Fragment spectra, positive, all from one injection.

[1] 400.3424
- 85.0134 0.082
- 239.2135 0.128
- 299.1788 0.025
- 300.1690 0.061
- 341.2690 1.000 <C20H37O4+ (loss of C3H9N)>
- 342.1237 0.036
- 355.2794 0.034
- 382.2651 0.020
Identity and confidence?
Composition C23H46NO4+; not identified further. Class: Fatty Acyls. Elutes at 18.6 min.

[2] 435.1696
- 98.9843 0.065 <H4O4P+>
- 117.0102 0.104
- 147.0206 0.055 <C5H8O3P+>
- 165.0312 0.257 <C5H10O4P+>
- 183.0418 0.676
- 215.0832 0.024
- 229.0027 1.000 <C5H11O6P2+>
- 379.1071 0.101 <C15H25O7P2+ (loss of C4H8)>
- 417.1592 0.026
- 435.1692 0.057 <C19H33O7P2+ (precursor)>
Annotation?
Ion C19H33O7P2+, likely [M+H]+ of C19H32O7P2; structure open. Class: Benzene and substituted derivatives. Elutes at 18.5 min.
Ranked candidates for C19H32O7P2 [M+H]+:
  CC(C)(C)c1ccc(OP2OCC(CO)(COP(O)O)CO2)c(C(C)(C)C)c1 (in silico) 0.20
  none of these 0.80

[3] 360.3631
- 119.0857 0.811 <C9H11+>
- 240.2689 0.237 <C16H34N+ (loss of C9H12)>
- 242.2845 0.040 <C16H36N+ (loss of C9H10)>
- 360.3629 1.000 <C25H46N+ (precursor)>
Identity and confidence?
Ion C25H46N+, likely [M]+ of C25H46N; structure open. Class: Benzene and substituted derivatives. Elutes at 20.6 min.
Ranked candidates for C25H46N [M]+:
  (4-ethylphenyl)methyl-dimethyl-tetradecylazanium, CCCCCCCCCCCCCC[N+](C)(C)Cc1ccc(CC)cc1 0.51
  none of these 0.49

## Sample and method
Source: Mus musculus
Acquired on: LTQ Orbitrap Velos
Study design: Mouse lungs were collected after infection with wild-type H7N9 influenza virus, mutant H7N9 viruses or mock inoculum. Lipidomics was measured at 1, 2, 4 and 7 days post infection to follow the host lipid response over time.
Preparation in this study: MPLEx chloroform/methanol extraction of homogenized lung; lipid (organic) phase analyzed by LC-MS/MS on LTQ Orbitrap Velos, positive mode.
Material: lung
Method: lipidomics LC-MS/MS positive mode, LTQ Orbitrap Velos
Time: 4 days
Dataset: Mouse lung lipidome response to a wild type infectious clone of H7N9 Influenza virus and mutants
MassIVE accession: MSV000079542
